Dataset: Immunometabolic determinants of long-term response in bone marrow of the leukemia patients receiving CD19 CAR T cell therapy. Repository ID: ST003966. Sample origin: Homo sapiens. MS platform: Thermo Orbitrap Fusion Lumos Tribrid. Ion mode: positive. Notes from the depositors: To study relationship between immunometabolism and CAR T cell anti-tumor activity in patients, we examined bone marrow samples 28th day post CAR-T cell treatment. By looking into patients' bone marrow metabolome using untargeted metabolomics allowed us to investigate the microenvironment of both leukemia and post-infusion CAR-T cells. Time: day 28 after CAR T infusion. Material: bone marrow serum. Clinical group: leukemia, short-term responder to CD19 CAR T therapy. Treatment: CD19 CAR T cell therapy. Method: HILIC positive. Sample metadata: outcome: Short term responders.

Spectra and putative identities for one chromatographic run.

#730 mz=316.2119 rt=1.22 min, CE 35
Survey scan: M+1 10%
(102.091,999) "C5H12NO+", (123.116,206) "C9H15+ (C7H15NO5 lost)", (81.070,112) "C6H9+", (316.211,65) "precursor", (84.080,62) "C5H10N+", (115.039,55) "C5H7O3+", (62.060,39), (128.107,32), (95.085,27)
Annotation?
C16H30NO5+; most likely C16H29NO5 as [M+H]+. No structure assigned. Likely class: Fatty Acyls.
Candidates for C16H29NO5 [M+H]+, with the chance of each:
  COC(=O)CCC(=O)OCCN1C(C)(C)CC(O)CC1(C)C 0.06
  CC1(C)CC(OC(=O)CCCC(=O)O)CC(C)(C)N1CCO (in silico) 0.03
  COC(=O)CCC(=O)OC1CC(C)(C)N(CCO)C(C)(C)C1 (in silico) 0.03
  none of these 0.88

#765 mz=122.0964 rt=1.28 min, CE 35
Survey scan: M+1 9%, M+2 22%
(122.096,999) "precursor", (79.054,219) "C6H7+ (C2H5N lost)", (53.038,67) "C4H5+ (C4H7N lost)", (107.073,51) "C7H9N+•", (81.070,50) "C6H9+ (C2H3N lost)", (106.065,35) "C7H8N+ (CH4 lost)", (41.038,30) "C3H5+ (C5H7N lost)", (95.049,24), (77.038,16) "C6H5+ (C2H7N lost)", (65.038,15) "C5H5+ (C3H7N lost)", (66.046,10), (42.034,9) "C2H4N+ (C6H8 lost)", (55.054,8), (120.080,7), (94.065,6), (67.054,5)
What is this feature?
C8H12N+; most likely C8H11N as [M+H]+. No structure assigned. Likely class: Pyridines and derivatives.
Candidates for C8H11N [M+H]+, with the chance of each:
  2,4,6-Trimethylpyridine, Cc1cc(C)nc(C)c1 0.30
  2,3,6-trimethylpyridine, Cc1ccc(C)c(C)n1 0.06
  none of these 0.64

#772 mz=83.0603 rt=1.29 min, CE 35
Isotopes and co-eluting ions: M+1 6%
(42.034,999) "C2H4N+ (C2H3N lost)", (83.060,354) "precursor", (56.049,75) "C3H6N+ (HCN lost)"
What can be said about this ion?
The ion is C4H7N2+.

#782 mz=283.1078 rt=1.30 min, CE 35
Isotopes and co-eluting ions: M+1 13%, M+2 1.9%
(241.097,999) "C14H13N2O2+ (C2H2O lost)", (283.108,368) "precursor", (226.074,292) "C13H10N2O2+•", (213.102,273) "C13H13N2O+ (C3H2O2 lost)", (198.078,255) "C12H10N2O+•", (55.018,170) "C3H3O+", (67.054,166) "C5H7+", (212.094,165) "C13H12N2O+•", (255.113,155) "C15H15N2O2+ (CO lost)", (240.089,140) "C14H12N2O2+•", (170.084,130) "C11H10N2+•", (197.071,122) "C12H9N2O+ (C4H6O2 lost)", (211.086,114) "C13H11N2O+ (C3H4O2 lost)", (227.118,111) "C14H15N2O+ (C2O2 lost)", (89.059,101), (229.097,100) "C13H13N2O2+ (C3H2O lost)", (225.066,74) "C13H9N2O2+ (C3H6O lost)", (170.096,71) "C12H12N+ (C4H3NO3 lost)", (185.107,70) "C12H13N2+ (C4H2O3 lost)", (168.080,69) "C12H10N+ (C4H5NO3 lost)", (184.099,67), (198.091,59) "C13H12NO+ (C3H3NO2 lost)", (210.091,54) "C14H12NO+ (C2H3NO2 lost)", (167.073,53), (94.065,53) "C6H8N+ (C10H7NO3 lost)", (122.060,52) "C7H8NO+ (C9H7NO2 lost)", (55.054,50) "C4H7+", (128.062,49), (182.096,46) "C13H12N+ (C3H3NO3 lost)", (95.085,46), (212.107,44) "C14H14NO+ (C2HNO2 lost)", (57.070,43) "C4H9+", (183.092,41) "C12H11N2+ (C4H4O3 lost)", (196.075,40) "C13H10NO+ (C3H5NO2 lost)", (69.070,39), (65.038,39)
What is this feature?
The ion is C16H15N2O3+.

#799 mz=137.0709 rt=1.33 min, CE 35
(65.038,999) "C5H5+ (C2H4N2O lost)", (92.049,754) "C6H6N+ (CH3NO lost)", (137.070,708) "precursor", (67.054,522) "C5H7+ (C2H2N2O lost)", (109.076,360) "C6H9N2+ (CO lost)", (82.065,301) "C5H8N+ (C2HNO lost)", (94.065,201) "C6H8N+ (HNCO lost)", (81.070,196) "C6H9+ (CN2O lost)", (110.060,189) "C6H8NO+ (HCN lost)", (95.085,155), (83.036,124), (80.049,120) "C5H6N+ (C2H3NO lost)", (55.054,115) "C4H7+ (C3H2N2O lost)", (41.038,106) "C3H5+ (C4H4N2O lost)", (42.034,96) "C2H4N+ (C5H5NO lost)", (91.054,80), (67.041,76), (120.044,74) "C7H6NO+ (NH3 lost)", (44.013,72) "CH2NO+ (C6H7N lost)", (43.018,71) "C2H3O+ (C5H6N2 lost)", (68.049,69) "C4H6N+ (C3H3NO lost)", (82.028,65) "C4H4NO+ (C3H5N lost)", (108.068,64), (95.049,62) "C6H7O+ (CH2N2 lost)", (44.049,50) "C2H6N+ (C5H3NO lost)", (53.038,49) "C4H5+ (C3H4N2O lost)", (79.054,42) "C6H7+ (CH2N2O lost)", (93.070,41), (122.047,39), (43.029,37), (56.049,35), (54.034,34), (93.057,27), (93.045,22)
Best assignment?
The ion is C7H9N2O+.

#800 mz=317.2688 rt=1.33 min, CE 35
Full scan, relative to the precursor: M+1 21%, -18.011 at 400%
(81.070,999) "C6H9+", (95.085,991) "C7H11+", (69.070,941) "C5H9+", (97.101,728) "C7H13+", (83.085,691) "C6H11+", (57.070,690) "C4H9+", (55.054,625) "C4H7+", (109.101,599) "C8H13+", (67.054,518) "C5H7+", (71.085,508) "C5H11+", (107.085,293), (133.101,289), (93.070,262), (123.116,245), (119.085,241), (147.116,227), (121.101,221), (111.116,214), (105.069,198), (79.054,174), (135.116,150), (91.054,148), (245.226,144), (161.132,134), (85.101,130), (137.132,119), (149.132,118), (175.148,110), (151.111,96), (97.064,85), (155.143,83), (125.096,82), (179.143,82), (137.096,80), (163.148,74), (155.106,72)
Annotation?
Level 3: C18H36O4 | [M+H]+ | 9,10-Dihydroxystearic acid or isomer | CCCCCCCCC(O)C(O)CCCCCCCC(=O)O In shorthand, FA 18:0;O2. The spectrum does not place double bonds or branches. Belongs to Fatty Acyls.

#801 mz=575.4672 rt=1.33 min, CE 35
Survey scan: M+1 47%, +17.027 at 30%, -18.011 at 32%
(147.080,999) "C10H11O+", (97.101,763) "C7H13+", (125.096,660) "C8H13O+", (95.085,655) "C7H11+", (81.070,648) "C6H9+", (575.465,535) "precursor", (83.085,461) "C6H11+", (557.455,401) "C36H61O4+ (H2O lost)", (67.054,372) "C5H7+", (109.101,357) "C8H13+", (69.070,346) "C5H9+", (189.112,340) "C9H17O4+", (279.231,323) "C18H31O2+", (121.101,311) "C9H13+", (107.085,304) "C8H11+", (171.101,296) "C9H15O3+", (93.069,292) "C7H9+", (119.085,287) "C9H11+", (403.145,203), (135.116,191) "C10H15+", (79.054,182) "C6H7+", (105.069,182) "C8H9+", (283.051,163), (139.111,160) "C9H15O+", (133.101,159) "C10H13+", (387.361,149) "C27H47O+ (C9H16O4 lost)", (149.132,142) "C11H17+", (91.054,139) "C7H7+", (539.444,138) "C36H59O3+ (2 H2O lost)", (389.340,138) "C26H45O2+ (C10H18O3 lost)", (145.101,138) "C11H13+", (123.116,137) "C9H15+", (161.132,134) "C12H17+", (277.216,131) "C18H29O2+", (131.085,128) "C10H11+", (175.148,127) "C13H19+"
Identity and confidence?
Best ion formula, uncertain: C36H63O5+.

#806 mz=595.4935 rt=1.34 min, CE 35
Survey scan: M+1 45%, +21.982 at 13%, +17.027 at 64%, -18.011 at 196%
(81.070,999) "C6H9+", (95.085,943) "C7H11+", (97.101,638) "C7H13+", (121.101,593) "C9H13+", (279.231,569) "C18H31O2+", (67.054,561) "C5H7+", (69.070,556) "C5H9+", (109.101,500) "C8H13+", (83.085,454) "C6H11+", (577.481,404) "C36H65O5+ (H2O lost)", (139.111,382) "C9H15O+", (93.070,363) "C7H9+", (107.085,351) "C8H11+", (123.116,332) "C9H15+", (391.356,284) "C26H47O2+", (435.346,277) "C27H47O4+ (C9H20O2 lost)", (149.132,275) "C11H17+", (79.054,258) "C6H7+", (133.101,255) "C10H13+", (559.471,255) "C36H63O4+ (2 H2O lost)", (135.116,241) "C10H15+", (125.096,231) "C8H13O+", (203.127,197) "C10H19O4+", (185.117,192) "C10H17O3+", (277.216,182) "C18H29O2+", (147.116,178) "C11H15+", (71.085,177) "C5H11+", (405.371,168) "C27H49O2+ (C9H18O4 lost)", (119.085,164) "C9H11+", (161.132,159) "C12H17+", (111.116,155) "C8H15+", (137.132,153) "C10H17+", (263.236,137) "C18H31O+", (131.085,133) "C10H11+", (91.054,130) "C7H7+", (145.101,124) "C11H13+"
Best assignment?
C36H67O6+; most likely C36H66O6 as [M+H]+. No structure assigned.

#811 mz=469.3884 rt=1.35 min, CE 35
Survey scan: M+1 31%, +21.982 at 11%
(85.028,999) "C4H5O2+", (81.070,608) "C6H9+", (95.085,604) "C7H11+", (415.357,576), (69.070,488) "C5H9+", (83.085,469) "C6H11+", (109.101,435) "C8H13+", (433.367,395), (97.101,390) "C7H13+", (291.232,373), (57.070,361) "C4H9+", (133.101,339) "C10H13+", (121.101,316) "C9H13+", (67.054,310) "C5H7+", (107.085,294) "C8H11+", (93.070,267) "C7H9+", (71.085,266) "C5H11+", (135.116,262) "C10H15+", (119.085,250) "C9H11+", (105.069,237) "C8H9+", (149.132,201) "C11H17+", (123.116,190) "C9H15+", (147.116,185) "C11H15+", (161.132,170) "C12H17+", (111.116,163) "C8H15+", (153.127,158) "C10H17O+", (175.148,146) "C13H19+", (163.148,145) "C12H19+", (85.101,139) "C6H13+", (263.236,136), (131.085,131), (97.064,131) "C6H9O+", (145.101,128) "C11H13+", (189.163,122) "C14H21+", (151.111,118) "C10H15O+", (79.054,115) "C6H7+"
Identity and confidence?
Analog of MG 24:1; mass difference +27.9949, +CO. 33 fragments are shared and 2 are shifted. Ion C28H53O5+, neutral C28H52O5. The link is tentative.

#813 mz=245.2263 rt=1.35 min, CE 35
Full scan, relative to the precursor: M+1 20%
(105.069,999) "C8H9+ (C10H20 lost)", (91.054,961) "C7H7+ (C11H22 lost)", (119.085,892) "C9H11+ (C9H18 lost)", (133.101,761) "C10H13+ (C8H16 lost)", (95.085,755) "C7H11+ (C11H18 lost)", (81.070,743) "C6H9+ (C12H20 lost)", (93.069,697) "C7H9+ (C11H20 lost)", (245.226,604) "precursor", (79.054,569) "C6H7+ (C12H22 lost)", (67.054,539) "C5H7+ (C13H22 lost)", (107.085,408) "C8H11+ (C10H18 lost)", (121.101,384) "C9H13+ (C9H16 lost)", (147.116,381) "C11H15+ (C7H14 lost)", (161.132,310) "C12H17+ (C6H12 lost)", (55.054,300) "C4H7+ (C14H22 lost)", (69.070,265) "C5H9+ (C13H20 lost)", (57.070,254) "C4H9+ (C14H20 lost)", (109.101,246) "C8H13+ (C10H16 lost)", (135.116,171) "C10H15+ (C8H14 lost)", (175.148,157) "C13H19+ (C5H10 lost)", (83.085,142) "C6H11+ (C12H18 lost)", (149.132,111) "C11H17+ (C7H12 lost)", (163.147,95) "C12H19+ (C6H10 lost)", (189.163,76) "C14H21+ (C4H8 lost)", (123.117,66) "C9H15+ (C9H14 lost)", (117.069,60) "C9H9+ (C9H20 lost)", (71.085,55) "C5H11+ (C13H18 lost)", (137.132,50) "C10H17+ (C8H12 lost)", (97.101,47) "C7H13+ (C11H16 lost)", (131.085,43) "C10H11+ (C8H18 lost)", (95.049,39), (145.101,35), (85.101,32), (151.148,32), (166.919,28), (77.038,28)
What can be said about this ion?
The ion is C18H29+. May be an in-source fragment.

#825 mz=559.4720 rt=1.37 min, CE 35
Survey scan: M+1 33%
(559.471,999) "precursor", (81.069,455) "C6H9+", (95.085,422) "C7H11+", (119.085,300) "C9H11+", (107.085,277) "C8H11+", (69.070,272) "C5H9+", (93.069,257) "C7H9+", (83.085,243) "C6H11+", (67.054,237) "C5H7+", (109.101,235) "C8H13+", (133.101,203) "C10H13+", (97.101,201) "C7H13+", (121.101,196) "C9H13+", (105.069,157) "C8H9+", (135.116,157) "C10H15+", (89.059,131), (79.054,129) "C6H7+", (123.116,124) "C9H15+", (147.116,117) "C11H15+", (175.148,117) "C13H19+", (149.132,112) "C11H17+", (161.132,109) "C12H17+", (277.215,95) "C18H29O2+", (189.163,94) "C14H21+", (145.101,92) "C11H13+", (91.054,88) "C7H7+", (159.116,87) "C12H15+", (541.460,85) "C36H61O3+ (H2O lost)", (291.231,84) "C19H31O2+", (131.085,83) "C10H11+", (305.247,83) "C20H33O2+", (319.262,75) "C21H35O2+", (171.116,69) "C13H15+", (185.132,69) "C14H17+", (163.147,67) "C12H19+", (199.147,66) "C15H19+"
What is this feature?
The ion is C36H63O4+. Likely class: Fatty Acyls.

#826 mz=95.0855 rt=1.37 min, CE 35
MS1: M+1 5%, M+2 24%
(95.085,999) "precursor", (67.054,988) "C5H7+ (C2H4 lost)", (55.054,690) "C4H7+ (C3H4 lost)", (41.038,179) "C3H5+ (C4H6 lost)", (54.034,123), (93.069,106), (65.038,93) "C5H5+ (C2H6 lost)", (53.038,89) "C4H5+ (C3H6 lost)", (68.049,71), (42.034,34), (79.054,26)
What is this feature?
The ion is C7H11+. Co-elutes with 800, which gives this ion as a fragment: possibly formed in the source.

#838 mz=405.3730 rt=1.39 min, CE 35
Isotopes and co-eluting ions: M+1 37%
(81.069,999) "C6H9+", (95.085,906) "C7H11+", (67.054,666) "C5H7+", (405.372,522) "precursor", (109.101,457) "C8H13+", (69.069,222) "C5H9+", (83.085,190) "C6H11+", (123.116,186) "C9H15+", (55.054,185) "C4H7+", (93.069,145) "C7H9+", (97.101,139) "C7H13+", (107.085,127) "C8H11+", (135.116,123) "C10H15+", (121.101,112) "C9H13+", (137.132,107) "C10H17+", (57.070,95) "C4H9+", (151.148,89) "C11H19+", (79.054,82) "C6H7+", (119.085,78) "C9H11+", (135.043,66), (159.116,66) "C12H15+", (133.101,66) "C10H13+", (131.085,65) "C10H11+", (173.132,64) "C13H17+", (71.085,63) "C5H11+", (269.099,63), (149.132,59) "C11H17+", (105.069,58) "C8H9+", (165.163,57) "C12H21+", (279.231,56) "C18H31O2+ (C9H18 lost)", (145.101,55) "C11H13+", (111.116,54) "C8H15+", (179.179,49) "C13H23+", (293.247,48) "C19H33O2+ (C8H16 lost)", (91.054,46) "C7H7+", (387.325,46)
What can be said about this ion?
The ion is C27H49O2+. Likely class: Fatty Acyls.

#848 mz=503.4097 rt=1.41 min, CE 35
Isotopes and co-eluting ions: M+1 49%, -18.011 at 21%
(503.409,999) "precursor", (95.085,552) "C7H11+", (81.069,469) "C6H9+", (69.070,353) "C5H9+", (119.085,313) "C9H11+", (93.069,299) "C7H9+", (133.101,283) "C10H13+", (109.101,275) "C8H13+", (121.101,272) "C9H13+", (67.054,267) "C5H7+", (83.085,260) "C6H11+", (105.069,254) "C8H9+", (107.085,248) "C8H11+", (97.101,210), (161.132,179) "C12H17+", (147.116,177) "C11H15+", (235.169,177), (485.398,175) "C32H53O3+ (H2O lost)", (467.388,171) "C32H51O2+ (2 H2O lost)", (145.101,166) "C11H13+", (135.116,162) "C10H15+", (175.148,161) "C13H19+", (123.116,160) "C9H15+", (131.085,159) "C10H11+", (161.095,140), (147.080,137), (223.169,133), (79.054,129) "C6H7+", (149.096,129) "C10H13O+", (71.085,123), (217.158,123) "C15H21O+", (91.054,121) "C7H7+", (163.148,115) "C12H19+", (111.044,108), (205.158,106) "C14H21O+", (149.132,102) "C11H17+"
Best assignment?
Level 3: related to the [M+H-H2O]+ ion of Panaxatriol, CC1(C)CCCC(C)(C2CCC3(C)C2C(O)CC2C4(C)CCC(O)C(C)(C)C4C(O)CC23C)O1, with +C2H4O (+44.0262 Da). 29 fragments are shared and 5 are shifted. Ion formula C32H55O4+. The formula is firmer than the structure.

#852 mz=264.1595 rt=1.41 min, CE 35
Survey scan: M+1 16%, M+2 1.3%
(149.096,999) "C10H13O+ (C5H9NO2 lost)", (88.075,504) "C4H10NO+ (C11H12O2 lost)", (121.064,282) "C8H9O+ (C7H13NO2 lost)", (128.107,272) "C7H14NO+ (C8H8O2 lost)", (264.159,151) "precursor", (109.064,75) "C7H9O+ (C8H13NO2 lost)", (70.065,68) "C4H8N+ (C11H14O3 lost)", (177.091,37)
Identity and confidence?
The ion is C15H22NO3+. Likely class: Organooxygen compounds.

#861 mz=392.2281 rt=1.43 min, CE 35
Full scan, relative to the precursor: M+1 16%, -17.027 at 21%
(99.080,999) "C6H11O+", (81.070,28), (95.085,24), (67.054,21)
Best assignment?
Ion C18H34NO8+; neutral C18H30O8, RDBE 4; structure open.

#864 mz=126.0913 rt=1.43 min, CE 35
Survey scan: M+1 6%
(69.033,999) "C4H5O+ (C3H7N lost)", (41.038,513) "C3H5+ (C4H7NO lost)", (126.091,442) "precursor", (58.065,202) "C3H8N+ (C4H4O lost)", (98.096,122) "C6H12N+ (CO lost)", (70.065,65) "C4H8N+ (C3H4O lost)", (98.060,63) "C5H8NO+ (C2H4 lost)", (55.054,53) "C4H7+ (C3H5NO lost)", (42.034,50) "C2H4N+ (C5H8O lost)", (56.049,32)
What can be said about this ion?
The ion is C7H12NO+. May be an in-source fragment.

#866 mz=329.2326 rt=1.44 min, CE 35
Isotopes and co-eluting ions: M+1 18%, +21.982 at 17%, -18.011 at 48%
(155.070,999) "C8H11O3+ (C10H22O2 lost)", (95.049,201) "C6H7O+", (55.018,197) "C3H3O+", (81.070,165) "C6H9+", (137.059,160) "C8H9O2+ (C10H24O3 lost)", (93.069,159) "C7H9+", (109.064,156) "C7H9O+", (67.054,139) "C5H7+", (95.085,138) "C7H11+", (55.054,123) "C4H7+", (129.054,111) "C6H9O3+", (91.054,103) "C7H7+", (111.044,95) "C6H7O2+", (109.101,76) "C8H13+", (81.033,68) "C5H5O+", (311.222,66), (185.080,57) "C9H13O4+ (C9H20O lost)", (69.070,56) "C5H9+", (69.033,55) "C4H5O+", (79.054,52) "C6H7+", (293.210,52) "C18H29O3+ (2 H2O lost)", (119.085,49) "C9H11+", (83.085,48) "C6H11+", (98.984,46), (83.049,44) "C5H7O+", (135.116,43) "C10H15+ (C8H18O5 lost)", (105.069,43) "C8H9+", (57.070,39), (85.028,38), (107.085,37), (143.070,34), (105.033,33), (71.049,32), (71.085,32), (93.033,31), (131.085,31)
What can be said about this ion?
The ion is C18H33O5+.
